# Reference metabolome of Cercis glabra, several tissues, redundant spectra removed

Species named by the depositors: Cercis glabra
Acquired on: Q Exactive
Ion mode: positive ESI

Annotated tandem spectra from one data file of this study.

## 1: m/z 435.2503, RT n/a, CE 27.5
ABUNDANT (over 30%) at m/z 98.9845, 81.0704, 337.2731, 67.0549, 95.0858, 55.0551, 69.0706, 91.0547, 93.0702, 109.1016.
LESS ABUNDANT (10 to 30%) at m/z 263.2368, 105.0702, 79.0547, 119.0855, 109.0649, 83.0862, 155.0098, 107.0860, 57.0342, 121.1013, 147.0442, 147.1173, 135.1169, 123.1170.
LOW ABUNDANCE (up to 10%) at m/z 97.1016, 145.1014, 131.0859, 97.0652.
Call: Ion C21H40O7P+, likely [M+H]+ of C21H39O7P; structure open. Likely class: Glycerophospholipids.
Annotated peaks: 55.0551 C4H7+ | 57.0342 C3H5O+ | 67.0549 C5H7+ | 69.0706 C5H9+ | 79.0547 C6H7+ | 81.0704 C6H9+ | 83.0862 C6H11+ | 91.0547 C7H7+ | 93.0702 C7H9+ | 95.0858 C7H11+ | 97.0652 C6H9O+ | 97.1016 C7H13+ | 98.9845 H4O4P+ | 105.0702 C8H9+ | 107.0860 C8H11+ | 109.0649 C7H9O+ | 109.1016 C8H13+ | 119.0855 C9H11+ | 121.1013 C9H13+ | 123.1170 C9H15+ | 131.0859 C10H11+ | 135.1169 C10H15+ | 145.1014 C11H13+ | 147.0442 C9H7O2+ | 147.1173 C11H15+ | 155.0098 C3H8O5P+ | 263.2368 C18H31O+ loss of C3H9O6P | 337.2731 C21H37O3+ loss of H3PO4

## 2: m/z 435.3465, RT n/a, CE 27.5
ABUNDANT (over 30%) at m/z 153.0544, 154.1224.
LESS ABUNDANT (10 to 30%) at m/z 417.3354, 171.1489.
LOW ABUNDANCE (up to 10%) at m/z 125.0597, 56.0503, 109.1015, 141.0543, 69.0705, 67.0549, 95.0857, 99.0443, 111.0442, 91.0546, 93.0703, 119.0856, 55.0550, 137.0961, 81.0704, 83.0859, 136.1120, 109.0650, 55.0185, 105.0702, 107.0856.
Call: Composition C27H47O4+; not identified further.
Annotated peaks: 67.0549 C5H7+ | 69.0705 C5H9+ | 109.1015 C8H13+ | 125.0597 C7H9O2+ | 141.0543 C7H9O3+ | 153.0544 C8H9O3+ | 417.3354 C27H45O3+ loss of H2O

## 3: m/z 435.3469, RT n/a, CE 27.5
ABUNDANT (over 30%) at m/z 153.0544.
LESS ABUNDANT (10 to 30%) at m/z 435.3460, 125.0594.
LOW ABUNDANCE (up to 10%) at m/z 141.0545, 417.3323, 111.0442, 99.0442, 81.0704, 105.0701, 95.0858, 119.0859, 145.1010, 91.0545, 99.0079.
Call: Composition C27H47O4+; not identified further.
Annotated peaks: 111.0442 C6H7O2+ | 125.0594 C7H9O2+ | 141.0545 C7H9O3+ | 153.0544 C8H9O3+ | 435.3460 precursor

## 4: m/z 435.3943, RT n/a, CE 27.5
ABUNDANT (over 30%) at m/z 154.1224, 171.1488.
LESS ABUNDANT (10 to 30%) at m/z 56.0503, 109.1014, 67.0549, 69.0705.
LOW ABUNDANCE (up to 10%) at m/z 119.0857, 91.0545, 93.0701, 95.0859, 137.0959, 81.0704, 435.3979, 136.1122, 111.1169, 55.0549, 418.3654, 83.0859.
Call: Composition C27H51N2O2+; not identified further.
Annotated peaks: 56.0503 C3H6N+ | 67.0549 C5H7+ | 69.0705 C5H9+ | 81.0704 C6H9+ | 91.0545 C7H7+ | 93.0701 C7H9+ | 95.0859 C7H11+ | 109.1014 C8H13+ | 119.0857 C9H11+ | 137.0959 C9H13O+ | 154.1224 C9H16NO+ | 171.1488 C9H19N2O+ | 435.3979 precursor

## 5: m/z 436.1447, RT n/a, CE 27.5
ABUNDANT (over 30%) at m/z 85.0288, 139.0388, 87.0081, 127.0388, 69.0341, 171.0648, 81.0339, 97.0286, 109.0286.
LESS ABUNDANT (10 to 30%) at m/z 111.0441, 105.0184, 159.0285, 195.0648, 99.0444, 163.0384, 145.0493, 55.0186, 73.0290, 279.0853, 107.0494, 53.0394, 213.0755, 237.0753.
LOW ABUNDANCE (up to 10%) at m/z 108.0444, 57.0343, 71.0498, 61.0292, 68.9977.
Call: Composition C17H26NO12+; not identified further.
Annotated peaks: 53.0394 C4H5+ | 55.0186 C3H3O+ | 57.0343 C3H5O+ | 61.0292 C2H5O2+ | 68.9977 C3HO2+ | 69.0341 C4H5O+ | 71.0498 C4H7O+ | 73.0290 C3H5O2+ | 81.0339 C5H5O+ | 85.0288 C4H5O2+ | 87.0081 C3H3O3+ | 97.0286 C5H5O2+ | 99.0444 C5H7O2+ | 105.0184 C3H5O4+ | 107.0494 C7H7O+ | 109.0286 C6H5O2+ | 111.0441 C6H7O2+ | 127.0388 C6H7O3+ | 139.0388 C7H7O3+ | 145.0493 C6H9O4+ | 159.0285 C6H7O5+ | 163.0384 C9H7O3+ | 171.0648 C8H11O4+ | 195.0648 C10H11O4+ | 213.0755 C10H13O5+ | 237.0753 C12H13O5+ loss of C5H13NO7 | 279.0853 C14H15O6+ loss of C3H11NO6

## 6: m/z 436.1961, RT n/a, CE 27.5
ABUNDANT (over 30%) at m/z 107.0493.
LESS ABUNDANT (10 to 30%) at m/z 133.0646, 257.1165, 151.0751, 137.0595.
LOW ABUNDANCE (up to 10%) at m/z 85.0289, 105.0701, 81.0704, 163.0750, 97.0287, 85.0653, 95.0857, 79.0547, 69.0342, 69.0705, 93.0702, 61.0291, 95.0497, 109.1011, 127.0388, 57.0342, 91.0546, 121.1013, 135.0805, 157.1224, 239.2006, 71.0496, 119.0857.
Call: Ion C22H30NO8+, likely [M+NH4]+ of C22H26O8; structure open.
Annotated peaks: 85.0289 C4H5O2+ | 105.0701 C8H9+ | 107.0493 C7H7O+ | 133.0646 C9H9O+ | 137.0595 C8H9O2+ | 151.0751 C9H11O2+ | 257.1165 C16H17O3+ loss of C6H13NO5

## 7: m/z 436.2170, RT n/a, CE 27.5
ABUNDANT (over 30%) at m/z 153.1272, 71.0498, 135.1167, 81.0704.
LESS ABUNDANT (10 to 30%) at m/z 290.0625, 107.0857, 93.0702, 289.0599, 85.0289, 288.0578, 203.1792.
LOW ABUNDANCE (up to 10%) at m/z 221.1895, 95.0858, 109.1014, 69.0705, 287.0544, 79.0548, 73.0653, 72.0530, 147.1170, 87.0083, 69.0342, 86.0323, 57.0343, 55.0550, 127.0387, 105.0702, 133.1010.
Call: Ion C19H34NO10+, likely [M+NH4]+ of C19H30O10; structure open.
Annotated peaks: 57.0343 C3H5O+ | 69.0342 C4H5O+ | 69.0705 C5H9+ | 71.0498 C4H7O+ | 73.0653 C4H9O+ | 79.0548 C6H7+ | 81.0704 C6H9+ | 85.0289 C4H5O2+ | 87.0083 C3H3O3+ | 93.0702 C7H9+ | 95.0858 C7H11+ | 107.0857 C8H11+ | 109.1014 C8H13+ | 135.1167 C10H15+ | 147.1170 C11H15+ | 153.1272 C10H17O+ | 203.1792 C15H23+ | 221.1895 C15H25O+ | 290.0625 C11H14O9+•

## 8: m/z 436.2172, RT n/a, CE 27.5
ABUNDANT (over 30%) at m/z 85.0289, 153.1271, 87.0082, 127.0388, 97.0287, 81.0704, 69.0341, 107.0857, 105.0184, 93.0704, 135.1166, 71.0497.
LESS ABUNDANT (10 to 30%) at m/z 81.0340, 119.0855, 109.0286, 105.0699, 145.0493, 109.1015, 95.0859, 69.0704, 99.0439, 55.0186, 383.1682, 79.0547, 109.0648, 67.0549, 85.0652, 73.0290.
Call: Ion C19H34NO10+, likely [M+NH4]+ of C19H30O10; structure open.
Possible structures for C19H30O10 [M+NH4]+ (probability): CC(C)C1=CC(OC2OC(COC(=O)CC(=O)O)C(O)C(O)C2O)C(C)(O)CC1 10% | CC(C)C1=C(OC2OC(COC(=O)CC(=O)O)C(O)C(O)C2O)CC(C)(O)CC1 4% | none of these 86%
Annotated peaks: 55.0186 C3H3O+ | 67.0549 C5H7+ | 69.0341 C4H5O+ | 69.0704 C5H9+ | 71.0497 C4H7O+ | 73.0290 C3H5O2+ | 79.0547 C6H7+ | 81.0340 C5H5O+ | 81.0704 C6H9+ | 85.0289 C4H5O2+ | 85.0652 C5H9O+ | 87.0082 C3H3O3+ | 93.0704 C7H9+ | 95.0859 C7H11+ | 97.0287 C5H5O2+ | 99.0439 C5H7O2+ | 105.0184 C3H5O4+ | 105.0699 C8H9+ | 107.0857 C8H11+ | 109.0286 C6H5O2+ | 109.0648 C7H9O+ | 109.1015 C8H13+ | 119.0855 C9H11+ | 127.0388 C6H7O3+ | 135.1166 C10H15+ | 145.0493 C6H9O4+ | 153.1271 C10H17O+

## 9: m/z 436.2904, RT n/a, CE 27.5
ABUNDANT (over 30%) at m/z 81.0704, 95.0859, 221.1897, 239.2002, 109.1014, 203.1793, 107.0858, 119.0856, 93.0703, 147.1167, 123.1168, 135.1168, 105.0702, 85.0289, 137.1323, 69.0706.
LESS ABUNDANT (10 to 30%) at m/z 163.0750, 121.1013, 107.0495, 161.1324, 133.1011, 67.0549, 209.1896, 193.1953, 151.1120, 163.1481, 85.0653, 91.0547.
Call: Ion C21H42NO8+, likely [M+NH4]+ of C21H38O8; structure open.
Annotated peaks: 67.0549 C5H7+ | 69.0706 C5H9+ | 81.0704 C6H9+ | 85.0289 C4H5O2+ | 85.0653 C5H9O+ | 91.0547 C7H7+ | 93.0703 C7H9+ | 95.0859 C7H11+ | 105.0702 C8H9+ | 107.0495 C7H7O+ | 107.0858 C8H11+ | 109.1014 C8H13+ | 119.0856 C9H11+ | 121.1013 C9H13+ | 123.1168 C9H15+ | 133.1011 C10H13+ | 135.1168 C10H15+ | 137.1323 C10H17+ | 147.1167 C11H15+ | 151.1120 C10H15O+ | 161.1324 C12H17+ | 163.0750 C10H11O2+ | 163.1481 C12H19+ | 193.1953 C14H25+ | 203.1793 C15H23+ | 209.1896 C14H25O+ | 221.1897 C15H25O+ | 239.2002 C15H27O2+ loss of C6H15NO6

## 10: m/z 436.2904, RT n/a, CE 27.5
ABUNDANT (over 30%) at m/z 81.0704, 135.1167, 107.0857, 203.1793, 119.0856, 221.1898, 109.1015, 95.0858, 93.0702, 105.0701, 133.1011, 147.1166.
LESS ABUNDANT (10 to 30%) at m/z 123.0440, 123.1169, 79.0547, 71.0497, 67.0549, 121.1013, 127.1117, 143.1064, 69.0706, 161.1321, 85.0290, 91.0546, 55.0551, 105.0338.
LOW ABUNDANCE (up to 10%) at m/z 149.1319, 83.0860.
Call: Ion C21H42NO8+, likely [M+NH4]+ of C21H38O8; structure open.
Annotated peaks: 55.0551 C4H7+ | 67.0549 C5H7+ | 69.0706 C5H9+ | 71.0497 C4H7O+ | 79.0547 C6H7+ | 81.0704 C6H9+ | 83.0860 C6H11+ | 85.0290 C4H5O2+ | 91.0546 C7H7+ | 93.0702 C7H9+ | 95.0858 C7H11+ | 105.0338 C7H5O+ | 105.0701 C8H9+ | 107.0857 C8H11+ | 109.1015 C8H13+ | 119.0856 C9H11+ | 121.1013 C9H13+ | 123.0440 C7H7O2+ | 123.1169 C9H15+ | 127.1117 C8H15O+ | 133.1011 C10H13+ | 135.1167 C10H15+ | 143.1064 C8H15O2+ | 147.1166 C11H15+ | 149.1319 C11H17+ | 161.1321 C12H17+ | 203.1793 C15H23+ | 221.1898 C15H25O+

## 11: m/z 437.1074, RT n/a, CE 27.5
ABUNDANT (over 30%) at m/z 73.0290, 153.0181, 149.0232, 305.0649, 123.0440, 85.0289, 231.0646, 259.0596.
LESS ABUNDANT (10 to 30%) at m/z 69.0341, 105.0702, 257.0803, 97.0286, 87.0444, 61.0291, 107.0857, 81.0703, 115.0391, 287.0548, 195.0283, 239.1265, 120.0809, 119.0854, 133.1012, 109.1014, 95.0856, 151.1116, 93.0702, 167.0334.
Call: Best formula C20H20O11 as [M+H]+; not identified further.
Annotated peaks: 61.0291 C2H5O2+ | 69.0341 C4H5O+ | 73.0290 C3H5O2+ | 81.0703 C6H9+ | 85.0289 C4H5O2+ | 87.0444 C4H7O2+ | 93.0702 C7H9+ | 95.0856 C7H11+ | 97.0286 C5H5O2+ | 105.0702 C8H9+ | 107.0857 C8H11+ | 109.1014 C8H13+ | 115.0391 C5H7O3+ | 119.0854 C9H11+ | 123.0440 C7H7O2+ | 133.1012 C10H13+ | 149.0232 C8H5O3+ | 151.1116 C10H15O+ | 153.0181 C7H5O4+ | 167.0334 C8H7O4+ | 195.0283 C9H7O5+ | 231.0646 C13H11O4+ | 257.0803 C15H13O4+ loss of C5H8O7 | 259.0596 C14H11O5+ loss of C6H10O6 | 287.0548 C15H11O6+ loss of C5H10O5 | 305.0649 C15H13O7+ loss of C5H8O4

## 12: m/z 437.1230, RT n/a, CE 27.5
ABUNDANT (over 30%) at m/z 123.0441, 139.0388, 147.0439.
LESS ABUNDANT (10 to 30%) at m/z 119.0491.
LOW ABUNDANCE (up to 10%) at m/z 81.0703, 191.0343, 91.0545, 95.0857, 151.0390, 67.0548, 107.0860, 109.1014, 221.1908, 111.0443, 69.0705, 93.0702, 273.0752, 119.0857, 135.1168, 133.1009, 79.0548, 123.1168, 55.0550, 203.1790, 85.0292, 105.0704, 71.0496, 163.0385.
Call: Ion C24H21O8+, likely [M+H]+ of C24H20O8; structure open.
Possible structures for C24H20O8 [M+H]+ (probability): O=C(C=Cc1ccc(O)cc1)OC1Cc2c(O)cc(O)cc2OC1c1ccc(O)c(O)c1 (in silico) 20% | none of these 80%
Annotated peaks: 67.0548 C5H7+ | 69.0705 C5H9+ | 81.0703 C6H9+ | 91.0545 C7H7+ | 93.0702 C7H9+ | 95.0857 C7H11+ | 107.0860 C8H11+ | 109.1014 C8H13+ | 111.0443 C6H7O2+ | 119.0491 C8H7O+ | 119.0857 C9H11+ | 123.0441 C7H7O2+ | 133.1009 C10H13+ | 139.0388 C7H7O3+ | 147.0439 C9H7O2+ | 151.0390 C8H7O3+ | 191.0343 C10H7O4+ | 273.0752 C15H13O5+ loss of C9H8O3

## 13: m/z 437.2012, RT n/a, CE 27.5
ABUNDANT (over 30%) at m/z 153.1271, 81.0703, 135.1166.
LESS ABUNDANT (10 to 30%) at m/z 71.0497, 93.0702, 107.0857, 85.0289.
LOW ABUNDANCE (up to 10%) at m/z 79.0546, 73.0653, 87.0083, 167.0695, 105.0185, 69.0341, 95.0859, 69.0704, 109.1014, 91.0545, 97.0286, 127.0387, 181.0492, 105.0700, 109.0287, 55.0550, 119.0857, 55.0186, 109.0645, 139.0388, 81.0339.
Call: Ion C19H33O11+, likely [M+H]+ of C19H32O11; structure open.
Annotated peaks: 69.0341 C4H5O+ | 69.0704 C5H9+ | 71.0497 C4H7O+ | 73.0653 C4H9O+ | 79.0546 C6H7+ | 81.0703 C6H9+ | 85.0289 C4H5O2+ | 87.0083 C3H3O3+ | 91.0545 C7H7+ | 93.0702 C7H9+ | 95.0859 C7H11+ | 97.0286 C5H5O2+ | 105.0185 C3H5O4+ | 105.0700 C8H9+ | 107.0857 C8H11+ | 109.0287 C6H5O2+ | 109.1014 C8H13+ | 127.0387 C6H7O3+ | 135.1166 C10H15+ | 153.1271 C10H17O+ | 167.0695 C9H11O3+ | 181.0492 C9H9O4+

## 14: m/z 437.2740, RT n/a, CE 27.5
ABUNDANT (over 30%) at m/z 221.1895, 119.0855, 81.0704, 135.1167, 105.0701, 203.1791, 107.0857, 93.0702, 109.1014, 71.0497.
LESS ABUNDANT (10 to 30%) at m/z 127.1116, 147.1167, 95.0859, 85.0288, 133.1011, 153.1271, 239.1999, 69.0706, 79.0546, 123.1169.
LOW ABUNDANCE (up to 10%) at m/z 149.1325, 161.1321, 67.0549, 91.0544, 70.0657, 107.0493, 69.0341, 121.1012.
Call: Ion C21H41O9+, likely [M+H]+ of C21H40O9; structure open.
Annotated peaks: 67.0549 C5H7+ | 69.0341 C4H5O+ | 69.0706 C5H9+ | 71.0497 C4H7O+ | 79.0546 C6H7+ | 81.0704 C6H9+ | 85.0288 C4H5O2+ | 91.0544 C7H7+ | 93.0702 C7H9+ | 95.0859 C7H11+ | 105.0701 C8H9+ | 107.0493 C7H7O+ | 107.0857 C8H11+ | 109.1014 C8H13+ | 119.0855 C9H11+ | 121.1012 C9H13+ | 123.1169 C9H15+ | 127.1116 C8H15O+ | 133.1011 C10H13+ | 135.1167 C10H15+ | 147.1167 C11H15+ | 149.1325 C11H17+ | 153.1271 C10H17O+ | 161.1321 C12H17+ | 203.1791 C15H23+ | 221.1895 C15H25O+ | 239.1999 C15H27O2+ loss of C6H14O7

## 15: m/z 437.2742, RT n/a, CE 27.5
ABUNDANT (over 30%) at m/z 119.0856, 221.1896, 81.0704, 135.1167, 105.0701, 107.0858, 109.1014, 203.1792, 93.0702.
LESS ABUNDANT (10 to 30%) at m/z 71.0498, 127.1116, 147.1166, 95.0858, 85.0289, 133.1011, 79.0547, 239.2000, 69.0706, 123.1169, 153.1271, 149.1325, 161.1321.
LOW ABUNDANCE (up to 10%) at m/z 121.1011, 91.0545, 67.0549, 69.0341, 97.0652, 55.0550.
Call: Ion C21H41O9+, likely [M+H]+ of C21H40O9; structure open.
Annotated peaks: 55.0550 C4H7+ | 67.0549 C5H7+ | 69.0341 C4H5O+ | 69.0706 C5H9+ | 71.0498 C4H7O+ | 79.0547 C6H7+ | 81.0704 C6H9+ | 85.0289 C4H5O2+ | 91.0545 C7H7+ | 93.0702 C7H9+ | 95.0858 C7H11+ | 97.0652 C6H9O+ | 105.0701 C8H9+ | 107.0858 C8H11+ | 109.1014 C8H13+ | 119.0856 C9H11+ | 121.1011 C9H13+ | 123.1169 C9H15+ | 127.1116 C8H15O+ | 133.1011 C10H13+ | 135.1167 C10H15+ | 147.1166 C11H15+ | 149.1325 C11H17+ | 153.1271 C10H17O+ | 161.1321 C12H17+ | 203.1792 C15H23+ | 221.1896 C15H25O+ | 239.2000 C15H27O2+ loss of C6H14O7

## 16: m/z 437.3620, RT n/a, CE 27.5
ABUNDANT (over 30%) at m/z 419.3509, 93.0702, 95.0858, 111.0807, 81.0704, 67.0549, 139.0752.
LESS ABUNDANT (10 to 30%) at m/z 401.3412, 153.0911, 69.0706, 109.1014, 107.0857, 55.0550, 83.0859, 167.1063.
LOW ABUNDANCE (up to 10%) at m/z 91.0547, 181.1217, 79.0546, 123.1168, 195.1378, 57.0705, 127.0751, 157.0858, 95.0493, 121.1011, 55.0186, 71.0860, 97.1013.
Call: Composition C27H49O4+; not identified further.
Annotated peaks: 55.0186 C3H3O+ | 55.0550 C4H7+ | 57.0705 C4H9+ | 67.0549 C5H7+ | 69.0706 C5H9+ | 79.0546 C6H7+ | 81.0704 C6H9+ | 83.0859 C6H11+ | 91.0547 C7H7+ | 93.0702 C7H9+ | 95.0493 C6H7O+ | 95.0858 C7H11+ | 107.0857 C8H11+ | 109.1014 C8H13+ | 111.0807 C7H11O+ | 121.1011 C9H13+ | 123.1168 C9H15+ | 127.0751 C7H11O2+ | 139.0752 C8H11O2+ | 153.0911 C9H13O2+ | 157.0858 C8H13O3+ | 167.1063 C10H15O2+ | 181.1217 C11H17O2+ | 195.1378 C12H19O2+ | 401.3412 C27H45O2+ loss of 2 H2O | 419.3509 C27H47O3+ loss of H2O

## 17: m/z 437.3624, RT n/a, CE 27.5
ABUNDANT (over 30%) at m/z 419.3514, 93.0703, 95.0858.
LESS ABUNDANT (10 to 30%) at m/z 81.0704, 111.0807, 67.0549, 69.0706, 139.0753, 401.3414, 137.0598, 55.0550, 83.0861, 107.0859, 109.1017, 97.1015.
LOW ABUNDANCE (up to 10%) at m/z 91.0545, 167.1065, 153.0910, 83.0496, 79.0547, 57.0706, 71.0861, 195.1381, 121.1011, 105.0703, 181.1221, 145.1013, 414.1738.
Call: Composition C27H49O4+; not identified further.
Annotated peaks: 55.0550 C4H7+ | 57.0706 C4H9+ | 67.0549 C5H7+ | 69.0706 C5H9+ | 71.0861 C5H11+ | 79.0547 C6H7+ | 81.0704 C6H9+ | 83.0496 C5H7O+ | 83.0861 C6H11+ | 91.0545 C7H7+ | 93.0703 C7H9+ | 95.0858 C7H11+ | 97.1015 C7H13+ | 105.0703 C8H9+ | 107.0859 C8H11+ | 109.1017 C8H13+ | 111.0807 C7H11O+ | 121.1011 C9H13+ | 137.0598 C8H9O2+ | 139.0753 C8H11O2+ | 153.0910 C9H13O2+ | 167.1065 C10H15O2+ | 181.1221 C11H17O2+ | 195.1381 C12H19O2+ | 401.3414 C27H45O2+ loss of 2 H2O | 419.3514 C27H47O3+ loss of H2O

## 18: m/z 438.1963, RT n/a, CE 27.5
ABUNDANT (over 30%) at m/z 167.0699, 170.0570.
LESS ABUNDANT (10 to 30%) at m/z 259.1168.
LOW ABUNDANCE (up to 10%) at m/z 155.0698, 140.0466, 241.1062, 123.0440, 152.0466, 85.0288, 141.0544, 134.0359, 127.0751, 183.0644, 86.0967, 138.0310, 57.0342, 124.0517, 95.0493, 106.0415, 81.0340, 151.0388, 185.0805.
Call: Ion C18H32NO11+, likely [M+NH4]+ of C18H28O11; structure open.
Possible structures for C18H28O11 [M+NH4]+ (probability): COc1cc(CO)cc(OC)c1OC(CO)COC1OC(CO)C(O)C(O)C1O (in silico) 12% | none of these 88%
Annotated peaks: 123.0440 C7H7O2+ | 155.0698 C8H11O3+ | 167.0699 C9H11O3+ | 170.0570 C8H10O4+• | 241.1062 C12H17O5+ loss of C6H15NO6 | 259.1168 C12H19O6+ loss of C6H13NO5

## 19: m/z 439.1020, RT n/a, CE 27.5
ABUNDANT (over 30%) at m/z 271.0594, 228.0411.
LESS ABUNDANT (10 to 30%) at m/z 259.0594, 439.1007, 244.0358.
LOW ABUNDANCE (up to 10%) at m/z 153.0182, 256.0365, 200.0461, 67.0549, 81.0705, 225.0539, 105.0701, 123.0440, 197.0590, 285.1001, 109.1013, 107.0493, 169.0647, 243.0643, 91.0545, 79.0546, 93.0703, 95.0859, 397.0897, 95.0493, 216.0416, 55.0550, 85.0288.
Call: Tentative composition C23H19O9+.
Annotated peaks: 153.0182 C7H5O4+ | 228.0411 C13H8O4+• | 244.0358 C13H8O5+• | 259.0594 C14H11O5+ loss of C9H8O4 | 271.0594 C15H11O5+ loss of C8H8O4 | 439.1007 precursor

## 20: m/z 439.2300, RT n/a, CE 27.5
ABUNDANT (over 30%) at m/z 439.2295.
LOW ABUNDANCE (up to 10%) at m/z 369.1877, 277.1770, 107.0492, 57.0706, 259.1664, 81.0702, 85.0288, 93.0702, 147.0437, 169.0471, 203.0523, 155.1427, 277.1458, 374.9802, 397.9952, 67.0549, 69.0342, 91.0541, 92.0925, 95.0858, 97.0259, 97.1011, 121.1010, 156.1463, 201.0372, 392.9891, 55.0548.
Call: Ion C21H36NaO8+, likely [M+Na]+ of C21H36O8; structure open.
Annotated peaks: 55.0548 C4H7+ | 57.0706 C4H9+ | 67.0549 C5H7+ | 69.0342 C4H5O+ | 81.0702 C6H9+ | 85.0288 C4H5O2+ | 91.0541 C7H7+ | 93.0702 C7H9+ | 95.0858 C7H11+ | 97.0259 C3H6NaO2+ | 97.1011 C7H13+ | 107.0492 C7H7O+ | 121.1010 C9H13+ | 147.0437 C9H7O2+ | 155.1427 C10H19O+ | 169.0471 C6H10NaO4+ | 201.0372 C6H10NaO6+ | 203.0523 C6H12NaO6+ | 259.1664 C15H24NaO2+ loss of C6H12O6 | 277.1770 C15H26NaO3+ loss of C6H10O5 | 369.1877 C17H30NaO7+ loss of C4H6O | 439.2295 precursor

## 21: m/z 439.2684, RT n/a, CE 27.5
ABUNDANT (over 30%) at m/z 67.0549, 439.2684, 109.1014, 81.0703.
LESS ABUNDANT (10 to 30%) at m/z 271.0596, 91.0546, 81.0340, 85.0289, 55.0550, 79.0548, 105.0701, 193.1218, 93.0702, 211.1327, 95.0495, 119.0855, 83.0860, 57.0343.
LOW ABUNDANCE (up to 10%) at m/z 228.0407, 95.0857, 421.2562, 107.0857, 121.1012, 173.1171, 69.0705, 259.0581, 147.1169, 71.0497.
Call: Ion C24H39O7+, likely [M+H]+ of C24H38O7; structure open.
Annotated peaks: 55.0550 C4H7+ | 57.0343 C3H5O+ | 67.0549 C5H7+ | 69.0705 C5H9+ | 71.0497 C4H7O+ | 79.0548 C6H7+ | 81.0340 C5H5O+ | 81.0703 C6H9+ | 83.0860 C6H11+ | 85.0289 C4H5O2+ | 91.0546 C7H7+ | 93.0702 C7H9+ | 95.0495 C6H7O+ | 95.0857 C7H11+ | 105.0701 C8H9+ | 107.0857 C8H11+ | 109.1014 C8H13+ | 119.0855 C9H11+ | 121.1012 C9H13+ | 147.1169 C11H15+ | 173.1171 C9H17O3+ | 193.1218 C12H17O2+ | 211.1327 C12H19O3+ | 439.2684 precursor

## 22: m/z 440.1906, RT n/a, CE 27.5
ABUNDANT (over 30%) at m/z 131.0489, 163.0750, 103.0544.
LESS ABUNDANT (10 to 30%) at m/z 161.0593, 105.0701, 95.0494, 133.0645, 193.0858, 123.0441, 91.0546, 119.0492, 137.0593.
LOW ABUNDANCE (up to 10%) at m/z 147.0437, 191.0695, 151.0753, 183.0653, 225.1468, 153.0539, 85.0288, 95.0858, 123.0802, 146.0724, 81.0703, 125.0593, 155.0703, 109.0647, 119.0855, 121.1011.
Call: Ion C21H30NO9+, likely [M+NH4]+ of C21H26O9; structure open.
Annotated peaks: 81.0703 C6H9+ | 85.0288 C4H5O2+ | 91.0546 C7H7+ | 95.0494 C6H7O+ | 95.0858 C7H11+ | 103.0544 C8H7+ | 105.0701 C8H9+ | 109.0647 C7H9O+ | 119.0492 C8H7O+ | 119.0855 C9H11+ | 121.1011 C9H13+ | 123.0441 C7H7O2+ | 123.0802 C8H11O+ | 125.0593 C7H9O2+ | 131.0489 C9H7O+ | 133.0645 C9H9O+ | 137.0593 C8H9O2+ | 147.0437 C9H7O2+ | 151.0753 C9H11O2+ | 153.0539 C8H9O3+ | 155.0703 C8H11O3+ | 161.0593 C10H9O2+ | 163.0750 C10H11O2+ | 183.0653 C9H11O4+ | 191.0695 C11H11O3+ | 193.0858 C11H13O3+
